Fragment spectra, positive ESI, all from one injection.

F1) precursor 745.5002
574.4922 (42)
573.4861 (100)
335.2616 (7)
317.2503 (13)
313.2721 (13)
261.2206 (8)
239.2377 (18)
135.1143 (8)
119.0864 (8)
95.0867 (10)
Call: Likely formula C40H73O10P ([M+H]+, ion C40H74O10P+). Class: Glycerophospholipids. Retention 374 s.
Peak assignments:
- m/z 119.0864 C9H11+
- m/z 239.2377 C16H31O+
- m/z 261.2206 C18H29O+
- m/z 313.2721 C19H37O3+
- m/z 573.4861 C37H65O4+ loss of C3H9O6P

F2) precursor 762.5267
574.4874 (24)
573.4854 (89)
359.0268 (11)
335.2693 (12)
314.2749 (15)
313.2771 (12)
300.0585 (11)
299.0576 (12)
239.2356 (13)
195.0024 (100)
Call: Fragments are those of a phosphatidylglycerol (or its isomer BMP). Mass fits PG 34:3, C40H73O10P, as [M+NH4]+. Only the total of carbons and double bonds is known. Retention 383 s.
Peak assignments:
- m/z 239.2356 C16H31O+
- m/z 313.2771 C22H35N+•
- m/z 335.2693 C18H40O3P+
- m/z 573.4854 C37H65O4+ loss of C3H12NO6P

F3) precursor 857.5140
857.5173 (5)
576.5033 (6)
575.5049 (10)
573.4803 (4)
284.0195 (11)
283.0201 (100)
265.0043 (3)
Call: Likely formula C43H79O13P ([M+Na]+, ion C43H79NaO13P+). Class: Glycerophospholipids. Retention 395 s.
Peak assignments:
- m/z 575.5049 C37H67O4+
- m/z 857.5173 C43H79NaO13P+ (precursor)

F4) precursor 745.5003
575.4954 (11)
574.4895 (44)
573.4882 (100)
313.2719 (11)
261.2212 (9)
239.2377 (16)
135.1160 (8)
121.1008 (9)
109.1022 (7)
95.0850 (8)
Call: Likely formula C40H73O10P ([M+H]+, ion C40H74O10P+). Class: Glycerophospholipids. Retention 436 s.
Peak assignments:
- m/z 95.0850 C7H11+
- m/z 121.1008 C9H13+
- m/z 135.1160 C10H15+
- m/z 239.2377 C16H31O+
- m/z 261.2212 C18H29O+
- m/z 313.2719 C19H37O3+
- m/z 573.4882 C37H65O4+ loss of C3H9O6P

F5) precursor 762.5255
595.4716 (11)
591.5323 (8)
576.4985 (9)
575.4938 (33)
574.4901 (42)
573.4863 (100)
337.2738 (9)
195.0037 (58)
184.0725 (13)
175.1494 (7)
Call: Lipid: PG 34:3 (C40H73O10P, [M+NH4]+). Sum composition; the individual chains are not resolved. Retention 446 s.
Peak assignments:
- m/z 337.2738 C21H37O3+
- m/z 573.4863 C37H65O4+ loss of C3H12NO6P
- m/z 591.5323 C38H71O4+ loss of C2H6NO6P

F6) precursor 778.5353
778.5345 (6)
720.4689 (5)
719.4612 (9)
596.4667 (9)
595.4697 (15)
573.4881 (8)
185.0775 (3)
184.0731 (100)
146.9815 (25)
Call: [M+H]+ of PC 36:6, C44H76NO8P. Retention 468 s.
Peak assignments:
- m/z 184.0731 C5H15NO4P+
- m/z 573.4881 C37H65O4+
- m/z 719.4612 C41H68O8P+ loss of C3H9N
- m/z 778.5345 C44H77NO8P+ (precursor)

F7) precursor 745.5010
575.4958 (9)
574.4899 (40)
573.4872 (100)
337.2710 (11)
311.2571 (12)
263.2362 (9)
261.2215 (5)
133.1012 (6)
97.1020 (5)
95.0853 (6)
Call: Likely formula C40H73O10P ([M+H]+, ion C40H74O10P+). Class: Glycerophospholipids. Retention 469 s.
Peak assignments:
- m/z 95.0853 C7H11+
- m/z 97.1020 C7H13+
- m/z 133.1012 C10H13+
- m/z 261.2215 C18H29O+
- m/z 263.2362 C18H31O+
- m/z 311.2571 C19H35O3+
- m/z 573.4872 C37H65O4+ loss of C3H9O6P

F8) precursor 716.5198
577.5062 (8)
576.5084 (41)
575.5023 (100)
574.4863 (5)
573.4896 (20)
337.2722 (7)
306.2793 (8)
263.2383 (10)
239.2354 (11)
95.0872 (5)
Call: Lipid: PE 34:2 (C39H74NO8P, [M+H]+). Only the total of carbons and double bonds is known. Retention 474 s.
Peak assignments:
- m/z 306.2793 C20H36NO+
- m/z 337.2722 C21H37O3+
- m/z 573.4896 C37H65O4+ loss of C2H10NO4P
- m/z 575.5023 C37H67O4+ loss of C2H8NO4P

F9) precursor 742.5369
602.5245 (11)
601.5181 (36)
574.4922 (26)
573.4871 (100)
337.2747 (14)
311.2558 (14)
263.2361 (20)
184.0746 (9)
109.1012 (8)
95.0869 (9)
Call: The ion is C41H77NO8P+. Class: Glycerophospholipids. Retention 484 s.
Peak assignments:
- m/z 109.1012 C8H13+
- m/z 184.0746 C12H10NO+
- m/z 263.2361 C18H31O+
- m/z 337.2747 C21H37O3+
- m/z 573.4871 C37H65O4+ loss of C4H12NO4P
- m/z 601.5181 C39H69O4+ loss of C2H8NO4P

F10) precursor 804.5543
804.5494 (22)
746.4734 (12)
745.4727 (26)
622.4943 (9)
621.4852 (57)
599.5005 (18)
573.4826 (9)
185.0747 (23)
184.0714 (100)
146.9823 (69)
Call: The ion is C44H80NNaO8P+. Class: Glycerophospholipids. Retention 486 s.
Peak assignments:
- m/z 146.9823 C2H5NaO4P+
- m/z 573.4826 C35H66NaO4+
- m/z 804.5494 C44H80NNaO8P+ (precursor)

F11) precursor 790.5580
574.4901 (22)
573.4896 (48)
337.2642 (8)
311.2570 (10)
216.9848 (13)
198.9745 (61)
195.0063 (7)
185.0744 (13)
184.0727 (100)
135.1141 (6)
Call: The ion is C42H81NO10P+. Class: Glycerophospholipids. Retention 487 s.
Peak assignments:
- m/z 184.0727 C5H15NO4P+
- m/z 311.2570 C19H35O3+

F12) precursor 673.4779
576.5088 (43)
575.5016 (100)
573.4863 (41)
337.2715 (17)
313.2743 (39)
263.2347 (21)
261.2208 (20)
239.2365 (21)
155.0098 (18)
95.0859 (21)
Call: Likely formula C37H69O8P ([M+H]+, ion C37H70O8P+). Retention 491 s.
Peak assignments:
- m/z 95.0859 C7H11+
- m/z 155.0098 C3H8O5P+
- m/z 239.2365 C16H31O+
- m/z 261.2208 C18H29O+
- m/z 313.2743 C19H37O3+
- m/z 573.4863 C37H65O4+ loss of H5O4P
- m/z 575.5016 C37H67O4+ loss of H3PO4
- m/z 576.5088 C37H68O4+•

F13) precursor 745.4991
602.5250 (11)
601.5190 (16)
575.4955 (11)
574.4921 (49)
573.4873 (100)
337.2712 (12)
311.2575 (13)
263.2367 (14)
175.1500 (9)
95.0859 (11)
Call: Likely formula C40H73O10P ([M+H]+, ion C40H74O10P+). Class: Glycerophospholipids. Retention 502 s.
Peak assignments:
- m/z 95.0859 C7H11+
- m/z 263.2367 C18H31O+
- m/z 311.2575 C19H35O3+
- m/z 573.4873 C37H65O4+ loss of C3H9O6P
- m/z 601.5190 C39H69O4+ loss of CH5O6P
- m/z 602.5250 C39H70O4+•

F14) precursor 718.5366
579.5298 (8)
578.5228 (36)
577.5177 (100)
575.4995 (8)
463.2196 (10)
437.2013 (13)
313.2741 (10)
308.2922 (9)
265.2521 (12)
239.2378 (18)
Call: phosphatidylethanolamine; PE 34:1; C39H76NO8P; [M+H]+. Sum composition; the individual chains are not resolved. Retention 735 s.
Peak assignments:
- m/z 239.2378 C16H31O+
- m/z 265.2521 C18H33O+
- m/z 313.2741 C19H37O3+
- m/z 577.5177 C37H69O4+ loss of C2H8NO4P

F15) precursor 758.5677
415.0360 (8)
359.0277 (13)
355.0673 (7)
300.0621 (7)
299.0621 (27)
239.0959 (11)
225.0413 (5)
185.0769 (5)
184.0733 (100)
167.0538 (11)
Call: Lipid: PC 34:2 (C42H80NO8P, [M+H]+). Retention 738 s.
Peak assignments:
- m/z 184.0733 C5H15NO4P+

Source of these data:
Acquired on: maXis
Run type: blank
Method: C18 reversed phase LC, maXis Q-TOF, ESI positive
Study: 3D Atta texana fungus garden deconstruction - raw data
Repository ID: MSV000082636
